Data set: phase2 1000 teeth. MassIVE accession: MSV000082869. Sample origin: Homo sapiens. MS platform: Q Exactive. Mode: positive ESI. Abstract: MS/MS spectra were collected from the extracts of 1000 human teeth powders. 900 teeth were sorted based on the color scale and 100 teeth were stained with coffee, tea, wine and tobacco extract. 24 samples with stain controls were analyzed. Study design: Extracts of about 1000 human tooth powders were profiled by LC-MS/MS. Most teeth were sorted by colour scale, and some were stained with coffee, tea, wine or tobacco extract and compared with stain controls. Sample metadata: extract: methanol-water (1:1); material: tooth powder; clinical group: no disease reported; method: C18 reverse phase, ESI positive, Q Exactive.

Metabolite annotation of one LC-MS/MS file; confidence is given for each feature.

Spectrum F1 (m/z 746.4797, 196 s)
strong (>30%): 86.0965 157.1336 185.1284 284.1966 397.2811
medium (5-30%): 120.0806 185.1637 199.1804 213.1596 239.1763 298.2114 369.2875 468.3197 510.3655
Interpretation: Likely formula C38H63N7O8 ([M+H]+, ion C38H64N7O8+). Likely class: Polypeptides.
Peak formulas, by exact mass: m/z 510.3655 C26H48N5O5+; m/z 298.2114 C15H28N3O3+; m/z 284.1966 C14H26N3O3+; m/z 239.1763 C13H23N2O2+; m/z 213.1596 C11H21N2O2+; m/z 199.1804 C11H23N2O+; m/z 185.1284 C9H17N2O2+; m/z 157.1336 C8H17N2O+; m/z 120.0806 C8H10N+; m/z 86.0965 C5H12N+

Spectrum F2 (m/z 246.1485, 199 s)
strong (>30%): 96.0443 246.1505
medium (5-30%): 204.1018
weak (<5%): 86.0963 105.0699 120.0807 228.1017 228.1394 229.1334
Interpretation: Likely formula C15H19NO2 ([M+H]+, ion C15H20NO2+).
Peak formulas, by exact mass: m/z 246.1505 C15H20NO2+ precursor; m/z 204.1018 C12H14NO2+ (C3H6 lost); m/z 96.0443 C5H6NO+ (C10H14O lost)

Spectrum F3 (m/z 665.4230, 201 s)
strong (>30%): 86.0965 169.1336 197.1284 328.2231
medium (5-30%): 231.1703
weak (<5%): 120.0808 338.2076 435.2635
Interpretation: Likely formula C33H56N6O8 ([M+H]+, ion C33H57N6O8+). Likely class: Polypeptides.
Peak formulas, by exact mass: m/z 328.2231 C16H30N3O4+; m/z 231.1703 C11H23N2O3+; m/z 197.1284 C10H17N2O2+; m/z 169.1336 C9H17N2O+; m/z 86.0965 C5H12N+

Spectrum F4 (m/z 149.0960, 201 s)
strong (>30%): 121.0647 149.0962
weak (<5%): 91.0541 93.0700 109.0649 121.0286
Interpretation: Composition C10H13O+; not identified further.
Peak formulas, by exact mass: m/z 149.0962 C10H13O+ precursor; m/z 121.0647 C8H9O+ (C2H4 lost); m/z 91.0541 C7H7+ (C3H6O lost)

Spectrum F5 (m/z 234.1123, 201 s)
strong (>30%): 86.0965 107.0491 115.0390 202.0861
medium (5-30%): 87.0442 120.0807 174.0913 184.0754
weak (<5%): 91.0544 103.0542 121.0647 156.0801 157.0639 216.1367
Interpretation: Composition C13H16NO3+; not identified further.
Peak formulas, by exact mass: m/z 202.0861 C12H12NO2+ (CH4O lost); m/z 184.0754 C12H10NO+ (CH6O2 lost); m/z 174.0913 C11H12NO+ (C2H4O2 lost); m/z 120.0807 C8H10N+ (C5H6O3 lost); m/z 115.0390 C5H7O3+ (C8H9N lost); m/z 107.0491 C7H7O+ (C6H9NO2 lost); m/z 91.0544 C7H7+ (C6H9NO3 lost); m/z 87.0442 C4H7O2+ (C9H9NO lost); m/z 86.0965 C5H12N+ (C8H4O3 lost)
Possible structures for C13H15NO3 [M+H]+ (probability): methyl 4-(2,3-dihydroindol-1-yl)-4-oxobutanoate, COC(=O)CCC(=O)N1CCc2ccccc21 (18%); COC(=O)CCC(=O)NC=Cc1ccccc1 (in silico) (6%); not listed (76%)

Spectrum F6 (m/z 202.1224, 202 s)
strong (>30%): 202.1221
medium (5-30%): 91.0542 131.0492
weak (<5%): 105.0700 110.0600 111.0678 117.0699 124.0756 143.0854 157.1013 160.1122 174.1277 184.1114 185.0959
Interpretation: Composition C13H16NO+; not identified further.
Peak formulas, by exact mass: m/z 202.1221 C13H16NO+ precursor; m/z 185.0959 C13H13O+ (NH3 lost); m/z 184.1114 C13H14N+ (H2O lost); m/z 174.1277 C12H16N+ (CO lost); m/z 160.1122 C11H14N+ (C2H2O lost); m/z 157.1013 C12H13+ (CH3NO lost); m/z 143.0854 C11H11+ (C2H5NO lost); m/z 131.0492 C9H7O+ (C4H9N lost); m/z 124.0756 C7H10NO+ (C6H6 lost); m/z 117.0699 C9H9+ (C4H7NO lost); m/z 110.0600 C6H8NO+ (C7H8 lost); m/z 105.0700 C8H9+ (C5H7NO lost); m/z 91.0542 C7H7+ (C6H9NO lost)

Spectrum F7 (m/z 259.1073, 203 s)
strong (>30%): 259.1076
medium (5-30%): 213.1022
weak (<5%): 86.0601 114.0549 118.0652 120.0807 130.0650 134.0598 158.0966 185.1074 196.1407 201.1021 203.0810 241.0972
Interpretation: Composition C14H15N2O3+; not identified further.
Peak formulas, by exact mass: m/z 259.1076 C14H15N2O3+ precursor; m/z 241.0972 C14H13N2O2+ (H2O lost); m/z 213.1022 C13H13N2O+ (CH2O2 lost); m/z 203.0810 C11H11N2O2+ (C3H4O lost); m/z 201.1021 C12H13N2O+ (C2H2O2 lost); m/z 185.1074 C12H13N2+ (C2H2O3 lost); m/z 158.0966 C11H12N+ (C3H3NO3 lost); m/z 134.0598 C8H8NO+ (C6H7NO2 lost); m/z 130.0650 C9H8N+ (C5H7NO3 lost); m/z 120.0807 C8H10N+ (C6H5NO3 lost); m/z 118.0652 C8H8N+ (C6H7NO3 lost); m/z 114.0549 C5H8NO2+ (C9H7NO lost); m/z 86.0601 C4H8NO+ (C10H7NO2 lost)

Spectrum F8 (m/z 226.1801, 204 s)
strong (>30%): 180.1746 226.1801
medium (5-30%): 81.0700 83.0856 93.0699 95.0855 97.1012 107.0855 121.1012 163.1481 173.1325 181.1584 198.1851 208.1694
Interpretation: Level 3: related to the [M+H-H2O]+ ion of Brassylic acid, O=C(O)CCCCCCCCCCCC(=O)O, with +HN -O (-0.9840 Da). Ion formula C13H24NO2+. Treat the relationship as a lead only.
Peak formulas, by exact mass: m/z 226.1801 C13H24NO2+ precursor; m/z 208.1694 C13H22NO+ (H2O lost); m/z 181.1584 C12H21O+ (CH3NO lost); m/z 180.1746 C12H22N+ (CH2O2 lost); m/z 173.1325 C13H17+ (2 H2O + NH3 lost); m/z 163.1481 C12H19+ (CH5NO2 lost); m/z 121.1012 C9H13+ (C4H11NO2 lost); m/z 107.0855 C8H11+ (C5H13NO2 lost); m/z 97.1012 C7H13+ (C6H11NO2 lost); m/z 95.0855 C7H11+ (C6H13NO2 lost); m/z 93.0699 C7H9+ (C6H15NO2 lost); m/z 83.0856 C6H11+ (C7H13NO2 lost); m/z 81.0700 C6H9+ (C7H15NO2 lost)

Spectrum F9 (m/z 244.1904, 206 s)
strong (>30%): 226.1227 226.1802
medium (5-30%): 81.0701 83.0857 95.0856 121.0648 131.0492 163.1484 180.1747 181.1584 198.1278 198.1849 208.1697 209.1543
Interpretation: Likely formula C13H25NO3 ([M+H]+, ion C13H26NO3+).
Peak formulas, by exact mass: m/z 226.1802 C13H24NO2+ (H2O lost); m/z 209.1543 C13H21O2+ (H2O + NH3 lost); m/z 208.1697 C13H22NO+ (2 H2O lost); m/z 198.1849 C12H24NO+ (CH2O2 lost); m/z 181.1584 C12H21O+ (CH5NO2 lost); m/z 180.1747 C12H22N+ (CH2O2 + H2O lost); m/z 163.1484 C12H19+ (CH7NO3 lost); m/z 121.0648 C8H9O+ (C5H17NO2 lost); m/z 95.0856 C7H11+ (C6H15NO3 lost); m/z 83.0857 C6H11+ (C7H15NO3 lost); m/z 81.0701 C6H9+ (C7H17NO3 lost)
Possible structures for C13H25NO3 [M+H]+ (probability): N-Undecanoylglycine, CCCCCCCCCCC(=O)NCC(=O)O (12%); 13-amino-13-oxotridecanoic acid, NC(=O)CCCCCCCCCCCC(=O)O (in silico) (11%); not listed (77%)

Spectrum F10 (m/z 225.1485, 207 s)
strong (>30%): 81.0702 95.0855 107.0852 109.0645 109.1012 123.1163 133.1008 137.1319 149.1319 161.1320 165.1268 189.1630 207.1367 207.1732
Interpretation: The ion is best explained as C13H21O3+.
Peak formulas, by exact mass: m/z 165.1268 C11H17O+ (C2H4O2 lost); m/z 161.1320 C12H17+ (CH2O2 + H2O lost); m/z 149.1319 C11H17+ (C2H4O3 lost); m/z 137.1319 C10H17+ (C3H4O3 lost); m/z 133.1008 C10H13+ (C3H8O3 lost); m/z 123.1163 C9H15+ (C4H6O3 lost); m/z 109.1012 C8H13+ (C5H8O3 lost); m/z 109.0645 C7H9O+ (C6H12O2 lost); m/z 107.0852 C8H11+ (C5H10O3 lost); m/z 95.0855 C7H11+ (C6H10O3 lost); m/z 81.0702 C6H9+ (C7H12O3 lost)

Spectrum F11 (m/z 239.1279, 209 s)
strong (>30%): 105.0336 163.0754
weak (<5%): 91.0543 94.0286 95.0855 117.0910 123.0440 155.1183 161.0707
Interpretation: Likely formula C13H18O4 ([M+H]+, ion C13H19O4+). Likely class: Benzene and substituted derivatives.
Peak formulas, by exact mass: m/z 163.0754 C10H11O2+ (C3H8O2 lost); m/z 117.0910 C6H13O2+ (C7H6O2 lost); m/z 105.0336 C7H5O+ (C6H14O3 lost)

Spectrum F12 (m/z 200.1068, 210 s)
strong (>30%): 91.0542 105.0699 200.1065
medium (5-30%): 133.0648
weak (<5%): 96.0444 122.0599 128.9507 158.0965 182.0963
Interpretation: Composition C13H14NO+; not identified further.
Peak formulas, by exact mass: m/z 200.1065 C13H14NO+ precursor; m/z 133.0648 C9H9O+ (C4H5N lost); m/z 105.0699 C8H9+ (C5H5NO lost); m/z 91.0542 C7H7+ (C6H7NO lost)

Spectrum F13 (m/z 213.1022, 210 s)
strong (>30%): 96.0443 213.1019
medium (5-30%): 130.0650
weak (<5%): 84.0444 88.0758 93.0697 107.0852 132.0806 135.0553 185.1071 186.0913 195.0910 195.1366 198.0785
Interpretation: Composition C13H13N2O+; not identified further.
Peak formulas, by exact mass: m/z 213.1019 C13H13N2O+ precursor; m/z 195.0910 C13H11N2+ (H2O lost); m/z 186.0913 C12H12NO+ (HCN lost); m/z 135.0553 C7H7N2O+ (C6H6 lost); m/z 130.0650 C9H8N+ (C4H5NO lost); m/z 96.0443 C5H6NO+ (C8H7N lost); m/z 84.0444 C4H6NO+ (C9H7N lost)

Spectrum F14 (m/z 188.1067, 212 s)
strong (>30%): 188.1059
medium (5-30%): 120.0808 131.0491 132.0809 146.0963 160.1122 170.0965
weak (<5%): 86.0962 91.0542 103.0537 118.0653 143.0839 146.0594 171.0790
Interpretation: Composition C12H14NO+; not identified further.
Peak formulas, by exact mass: m/z 188.1059 C12H14NO+ precursor; m/z 170.0965 C12H12N+ (H2O lost); m/z 160.1122 C11H14N+ (CO lost); m/z 146.0963 C10H12N+ (C2H2O lost); m/z 146.0594 C9H8NO+ (C3H6 lost); m/z 132.0809 C9H10N+ (C3H4O lost); m/z 131.0491 C9H7O+ (C3H7N lost); m/z 120.0808 C8H10N+ (C4H4O lost); m/z 118.0653 C8H8N+ (C4H6O lost); m/z 103.0537 C8H7+ (C4H7NO lost); m/z 91.0542 C7H7+ (C5H7NO lost)

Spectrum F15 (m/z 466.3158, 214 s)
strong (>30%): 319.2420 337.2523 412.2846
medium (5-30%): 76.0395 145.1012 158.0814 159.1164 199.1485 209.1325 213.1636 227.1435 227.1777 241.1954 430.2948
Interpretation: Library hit: glycocholic acid; C26H43NO6; [M+H]+; CC(CCC(O)=NCC(=O)O)C1CCC2C3C(O)CC4CC(O)CCC4(C)C3CC(O)C12C.
Peak formulas, by exact mass: m/z 430.2948 C26H40NO4+ (2 H2O lost); m/z 412.2846 C26H38NO3+ (3 H2O lost); m/z 337.2523 C24H33O+ (C2H11NO5 lost); m/z 319.2420 C24H31+ (C2H13NO6 lost); m/z 241.1954 C18H25+; m/z 227.1435 C16H19O+; m/z 213.1636 C16H21+; m/z 209.1325 C16H17+; m/z 199.1485 C15H19+; m/z 159.1164 C12H15+; m/z 158.0814 C7H12NO3+ (piece *C(C)CCC(O)=NCC(=O)O); m/z 145.1012 C11H13+; m/z 76.0395 C2H6NO2+

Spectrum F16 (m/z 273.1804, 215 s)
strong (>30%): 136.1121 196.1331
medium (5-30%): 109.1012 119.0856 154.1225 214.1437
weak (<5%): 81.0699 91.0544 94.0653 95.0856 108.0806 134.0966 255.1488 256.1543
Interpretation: Likely formula C13H21NO4 ([M+NH4]+, ion C13H25N2O4+).
Peak formulas, by exact mass: m/z 214.1437 C11H20NO3+ (C2H5NO lost); m/z 196.1331 C11H18NO2+ (C2H7NO2 lost); m/z 154.1225 C9H16NO+ (C4H9NO3 lost); m/z 136.1121 C9H14N+ (C4H11NO4 lost); m/z 134.0966 C9H12N+ (C4H13NO4 lost); m/z 119.0856 C9H11+ (C4H14N2O4 lost); m/z 109.1012 C8H13+ (C5H12N2O4 lost); m/z 95.0856 C7H11+ (C6H14N2O4 lost); m/z 94.0653 C6H8N+ (C7H17NO4 lost)

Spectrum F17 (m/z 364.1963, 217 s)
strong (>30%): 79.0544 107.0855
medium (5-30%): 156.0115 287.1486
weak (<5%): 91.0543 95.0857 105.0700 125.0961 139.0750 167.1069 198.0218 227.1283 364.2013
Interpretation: Likely formula C16H26O8 ([M+NH4]+, ion C16H30NO8+). Likely class: Carboxylic acids and derivatives.
Peak formulas, by exact mass: m/z 287.1486 C14H23O6+ (C2H7NO2 lost); m/z 227.1283 C12H19O4+ (C4H11NO4 lost); m/z 107.0855 C8H11+; m/z 79.0544 C6H7+
Possible structures for C16H26O8 [M+NH4]+ (probability): 3,6,8-triacetyloxyoctyl acetate, CC(=O)OCCC(CCC(CCOC(C)=O)OC(C)=O)OC(C)=O (20%); [6-acetyloxy-2,5-bis(acetyloxymethyl)hexyl] acetate, CC(=O)OCC(CCC(COC(C)=O)COC(C)=O)COC(C)=O (8%); 2,7,8-triacetyloxyoctyl acetate, CC(=O)OCC(CCCCC(COC(C)=O)OC(C)=O)OC(C)=O (4%); (3,5,6-triacetyloxy-2-methylheptyl) acetate, CC(=O)OCC(C)C(CC(OC(C)=O)C(C)OC(C)=O)OC(C)=O (4%); not listed (64%)

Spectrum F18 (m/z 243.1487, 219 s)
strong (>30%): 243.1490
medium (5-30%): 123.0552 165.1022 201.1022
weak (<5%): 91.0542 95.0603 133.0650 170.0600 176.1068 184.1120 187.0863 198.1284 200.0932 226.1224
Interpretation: Likely formula C15H18N2O ([M+H]+, ion C15H19N2O+).
Peak formulas, by exact mass: m/z 243.1490 C15H19N2O+ precursor; m/z 226.1224 C15H16NO+ (NH3 lost); m/z 201.1022 C12H13N2O+ (C3H6 lost); m/z 198.1284 C14H16N+ (CH3NO lost); m/z 187.0863 C11H11N2O+ (C4H8 lost); m/z 184.1120 C13H14N+ (C2H5NO lost); m/z 176.1068 C11H14NO+ (C4H5N lost); m/z 170.0600 C11H8NO+ (C4H11N lost); m/z 165.1022 C9H13N2O+ (C6H6 lost); m/z 133.0650 C9H9O+ (C6H10N2 lost); m/z 123.0552 C6H7N2O+ (C9H12 lost); m/z 95.0603 C5H7N2+ (C10H12O lost); m/z 91.0542 C7H7+ (C8H12N2O lost)

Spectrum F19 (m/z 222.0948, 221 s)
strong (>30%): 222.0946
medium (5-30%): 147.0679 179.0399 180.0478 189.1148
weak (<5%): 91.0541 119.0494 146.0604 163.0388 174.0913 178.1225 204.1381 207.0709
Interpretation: Likely formula C12H15NOS ([M+H]+, ion C12H16NOS+).
Peak formulas, by exact mass: m/z 222.0946 C12H16NOS+ precursor; m/z 189.1148 C12H15NO+•; m/z 180.0478 C9H10NOS+ (C3H6 lost); m/z 179.0399 C9H9NOS+•; m/z 178.1225 C11H16NO+ (CS lost); m/z 174.0913 C11H12NO+ (CH4S lost); m/z 147.0679 C9H9NO+•; m/z 146.0604 C9H8NO+ (C3H8S lost); m/z 119.0494 C8H7O+ (C4H9NS lost); m/z 91.0541 C7H7+ (C5H9NOS lost)

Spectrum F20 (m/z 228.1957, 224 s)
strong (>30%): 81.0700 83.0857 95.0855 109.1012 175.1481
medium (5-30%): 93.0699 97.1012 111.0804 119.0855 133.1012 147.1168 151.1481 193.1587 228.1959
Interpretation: Composition C13H26NO2+; not identified further. Likely class: Fatty Acyls.
Peak formulas, by exact mass: m/z 228.1959 C13H26NO2+ precursor; m/z 193.1587 C13H21O+ (H2O + NH3 lost); m/z 175.1481 C13H19+ (2 H2O + NH3 lost); m/z 151.1481 C11H19+ (C2H7NO2 lost); m/z 147.1168 C11H15+ (C2H11NO2 lost); m/z 133.1012 C10H13+ (C3H13NO2 lost); m/z 119.0855 C9H11+ (C4H15NO2 lost); m/z 111.0804 C7H11O+ (C6H15NO lost); m/z 109.1012 C8H13+ (C5H13NO2 lost); m/z 97.1012 C7H13+ (C6H13NO2 lost); m/z 95.0855 C7H11+ (C6H15NO2 lost); m/z 93.0699 C7H9+ (C6H17NO2 lost); m/z 83.0857 C6H11+ (C7H15NO2 lost); m/z 81.0700 C6H9+ (C7H17NO2 lost)
